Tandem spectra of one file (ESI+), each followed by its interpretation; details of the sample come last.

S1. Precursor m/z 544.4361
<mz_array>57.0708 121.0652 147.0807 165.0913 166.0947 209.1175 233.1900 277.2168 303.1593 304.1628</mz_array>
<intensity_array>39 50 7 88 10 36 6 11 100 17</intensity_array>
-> Likely formula C34H54O4 ([M+NH4]+, ion C34H58NO4+). RT 18.0 min.
Assigned peaks: 57.0708 C4H9+ | 121.0652 C8H9O+ | 147.0807 C10H11O+ | 165.0913 C10H13O2+ | 209.1175 C12H17O3+ | 233.1900 C16H25O+ | 277.2168 C18H29O2+ | 303.1593 C18H23O4+
Structure candidates for C34H54O4 [M+NH4]+, most likely first: CC(C)(C)CC(C)(C)c1ccc(OCCOCCOCCOc2ccc(C(C)(C)CC(C)(C)C)cc2)cc1 (in silico) 17% | not listed 83%

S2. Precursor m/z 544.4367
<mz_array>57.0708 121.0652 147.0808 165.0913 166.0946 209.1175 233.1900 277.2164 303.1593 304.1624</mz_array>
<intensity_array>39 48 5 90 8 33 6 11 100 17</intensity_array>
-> Likely formula C34H54O4 ([M+NH4]+, ion C34H58NO4+). RT 18.2 min.
Assigned peaks: 57.0708 C4H9+ | 121.0652 C8H9O+ | 147.0808 C10H11O+ | 165.0913 C10H13O2+ | 209.1175 C12H17O3+ | 233.1900 C16H25O+ | 277.2164 C18H29O2+ | 303.1593 C18H23O4+
Structure candidates for C34H54O4 [M+NH4]+, most likely first: CC(C)(C)CC(C)(C)c1ccc(OCCOCCOCCOc2ccc(C(C)(C)CC(C)(C)C)cc2)cc1 (in silico) 17% | not listed 83%

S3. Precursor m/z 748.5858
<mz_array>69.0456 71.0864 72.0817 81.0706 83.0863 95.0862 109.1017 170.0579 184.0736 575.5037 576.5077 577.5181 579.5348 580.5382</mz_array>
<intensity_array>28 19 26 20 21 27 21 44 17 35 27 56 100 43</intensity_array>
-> Level 4: C41H82NO8P | [M+H]+. RT 18.4 min.
Assigned peaks: 71.0864 C5H11+ | 72.0817 C4H10N+ | 81.0706 C6H9+ | 83.0863 C6H11+ | 95.0862 C7H11+ | 109.1017 C8H13+ | 170.0579 C4H13NO4P+ | 184.0736 C5H15NO4P+ | 577.5181 C37H69O4+ | 579.5348 C37H71O4+

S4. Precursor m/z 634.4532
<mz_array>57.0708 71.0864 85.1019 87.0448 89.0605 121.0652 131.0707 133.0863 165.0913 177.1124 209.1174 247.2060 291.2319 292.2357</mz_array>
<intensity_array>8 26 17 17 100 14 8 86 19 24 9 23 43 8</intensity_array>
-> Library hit: Nonoxynol-9; C33H60O10; [M+NH4]+; CCCCCCCCCc1ccc(OCCOCCOCCOCCOCCOCCOCCOCCOCCO)cc1. Belongs to Benzenoids > Phenol ethers. RT 18.2 min.
Assigned peaks: 57.0708 C4H9+ (piece *CCCC) | 71.0864 C5H11+ (piece *CCCCC) | 85.1019 C6H13+ (piece *CCCCCC) | 87.0448 C4H7O2+ | 89.0605 C4H9O2+ (piece *CCOCCO) | 121.0652 C8H9O+ | 131.0707 C6H11O3+ | 133.0863 C6H13O3+ (piece *CCOCCOCCO) | 165.0913 C10H13O2+ | 177.1124 C8H17O4+ (piece *CCOCCOCCOCCO) | 209.1174 C12H17O3+ | 247.2060 C17H27O+ (piece *CCOc1ccc(CCCCCCCCC)cc1) | 291.2319 C19H31O2+ (piece *CCOCCOc1ccc(CCCCCCCCC)cc1)

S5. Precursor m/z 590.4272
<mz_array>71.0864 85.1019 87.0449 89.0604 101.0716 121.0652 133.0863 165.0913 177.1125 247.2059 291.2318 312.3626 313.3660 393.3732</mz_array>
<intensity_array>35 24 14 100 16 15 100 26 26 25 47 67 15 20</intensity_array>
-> The ion is C31H60NO9+. Class: Phenol ethers. RT 18.2 min.
Assigned peaks: 71.0864 C5H11+ | 85.1019 C6H13+ | 87.0449 C4H7O2+ | 121.0652 C8H9O+ | 165.0913 C10H13O2+ | 247.2059 C17H27O+ | 291.2318 C19H31O2+ | 312.3626 C21H46N+ | 393.3732 C26H49O2+

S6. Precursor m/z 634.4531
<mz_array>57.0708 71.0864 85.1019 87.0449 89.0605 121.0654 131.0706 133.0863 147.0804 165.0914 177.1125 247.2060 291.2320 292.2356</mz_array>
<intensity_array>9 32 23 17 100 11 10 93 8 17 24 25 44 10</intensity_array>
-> [M+NH4]+ of Nonoxynol-9 (C33H60O10); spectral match. CCCCCCCCCc1ccc(OCCOCCOCCOCCOCCOCCOCCOCCOCCO)cc1 Stereochemistry is not determined. Belongs to Benzenoids > Phenol ethers. RT 18.3 min.
Assigned peaks: 57.0708 C4H9+ (piece *CCCC) | 71.0864 C5H11+ (piece *CCCCC) | 85.1019 C6H13+ (piece *CCCCCC) | 87.0449 C4H7O2+ | 89.0605 C4H9O2+ (piece *CCOCCO) | 121.0654 C8H9O+ | 131.0706 C6H11O3+ | 133.0863 C6H13O3+ (piece *CCOCCOCCO) | 147.0804 C10H11O+ | 165.0914 C10H13O2+ | 177.1125 C8H17O4+ (piece *CCOCCOCCOCCO) | 247.2060 C17H27O+ (piece *CCOc1ccc(CCCCCCCCC)cc1) | 291.2320 C19H31O2+ (piece *CCOCCOc1ccc(CCCCCCCCC)cc1)

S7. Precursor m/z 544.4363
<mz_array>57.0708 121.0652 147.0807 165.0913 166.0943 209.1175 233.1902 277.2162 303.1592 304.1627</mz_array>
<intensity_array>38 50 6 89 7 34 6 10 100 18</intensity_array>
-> Likely formula C34H54O4 ([M+NH4]+, ion C34H58NO4+). RT 18.3 min.
Assigned peaks: 57.0708 C4H9+ | 121.0652 C8H9O+ | 147.0807 C10H11O+ | 165.0913 C10H13O2+ | 209.1175 C12H17O3+ | 233.1902 C16H25O+ | 277.2162 C18H29O2+ | 303.1592 C18H23O4+
Structure candidates for C34H54O4 [M+NH4]+, most likely first: CC(C)(C)CC(C)(C)c1ccc(OCCOCCOCCOc2ccc(C(C)(C)CC(C)(C)C)cc2)cc1 (in silico) 17% | not listed 83%

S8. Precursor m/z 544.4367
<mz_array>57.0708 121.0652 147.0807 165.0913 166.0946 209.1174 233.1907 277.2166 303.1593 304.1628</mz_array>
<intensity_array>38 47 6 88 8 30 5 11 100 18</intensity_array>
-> Likely formula C34H54O4 ([M+NH4]+, ion C34H58NO4+). RT 18.1 min.
Assigned peaks: 57.0708 C4H9+ | 121.0652 C8H9O+ | 147.0807 C10H11O+ | 165.0913 C10H13O2+ | 209.1174 C12H17O3+ | 233.1907 C16H25O+ | 277.2166 C18H29O2+ | 303.1593 C18H23O4+
Structure candidates for C34H54O4 [M+NH4]+, most likely first: CC(C)(C)CC(C)(C)c1ccc(OCCOCCOCCOc2ccc(C(C)(C)CC(C)(C)C)cc2)cc1 (in silico) 17% | not listed 83%

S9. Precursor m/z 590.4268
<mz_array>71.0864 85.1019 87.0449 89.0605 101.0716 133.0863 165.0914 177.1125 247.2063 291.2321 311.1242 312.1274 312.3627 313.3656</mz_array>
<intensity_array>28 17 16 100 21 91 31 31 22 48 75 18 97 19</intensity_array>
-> The ion is C31H60NO9+. RT 18.1 min.
Assigned peaks: 71.0864 C5H11+ | 85.1019 C6H13+ | 87.0449 C4H7O2+ | 165.0914 C10H13O2+ | 247.2063 C17H27O+ | 291.2321 C19H31O2+ | 312.3627 C21H46N+

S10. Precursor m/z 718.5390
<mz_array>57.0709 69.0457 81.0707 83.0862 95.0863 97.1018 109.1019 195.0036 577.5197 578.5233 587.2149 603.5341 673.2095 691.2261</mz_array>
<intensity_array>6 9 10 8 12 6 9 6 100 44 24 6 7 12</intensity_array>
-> phosphatidylethanolamine; PE 34:1; C39H76NO8P; [M+H]+. Sum composition; the individual chains are not resolved. RT 18.2 min.
Assigned peaks: 57.0709 C4H9+ | 81.0707 C6H9+ | 83.0862 C6H11+ | 95.0863 C7H11+ | 97.1018 C7H13+ | 109.1019 C8H13+ | 577.5197 C37H69O4+

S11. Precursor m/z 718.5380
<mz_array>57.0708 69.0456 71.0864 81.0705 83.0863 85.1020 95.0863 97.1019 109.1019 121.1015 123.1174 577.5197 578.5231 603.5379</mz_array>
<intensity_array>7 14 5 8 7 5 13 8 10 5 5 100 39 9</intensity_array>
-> Lipid: PE 34:1 (C39H76NO8P, [M+H]+). Sum composition; the individual chains are not resolved. RT 18.3 min.
Assigned peaks: 57.0708 C4H9+ | 71.0864 C5H11+ | 81.0705 C6H9+ | 83.0863 C6H11+ | 85.1020 C6H13+ | 95.0863 C7H11+ | 97.1019 C7H13+ | 109.1019 C8H13+ | 121.1015 C9H13+ | 123.1174 C9H15+ | 577.5197 C37H69O4+

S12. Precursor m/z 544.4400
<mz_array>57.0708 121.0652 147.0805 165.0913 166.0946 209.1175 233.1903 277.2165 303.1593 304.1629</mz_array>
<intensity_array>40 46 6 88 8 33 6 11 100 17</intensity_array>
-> Likely formula C34H54O4 ([M+NH4]+, ion C34H58NO4+). RT 18.5 min.
Assigned peaks: 57.0708 C4H9+ | 121.0652 C8H9O+ | 147.0805 C10H11O+ | 165.0913 C10H13O2+ | 209.1175 C12H17O3+ | 233.1903 C16H25O+ | 277.2165 C18H29O2+ | 303.1593 C18H23O4+
Structure candidates for C34H54O4 [M+NH4]+, most likely first: CC(C)(C)CC(C)(C)c1ccc(OCCOCCOCCOc2ccc(C(C)(C)CC(C)(C)C)cc2)cc1 (in silico) 17% | not listed 83%

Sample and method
Organism: Nostoc punctiforme
MS platform: Q Exactive
Preparation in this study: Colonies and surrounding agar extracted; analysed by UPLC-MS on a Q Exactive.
Sample metadata: extract: colony and surrounding agar; strain: ATCC 29133 (PCC 73102); genotype: pks2 knockout
Study: Nostoc punctiforme ATCC 29133
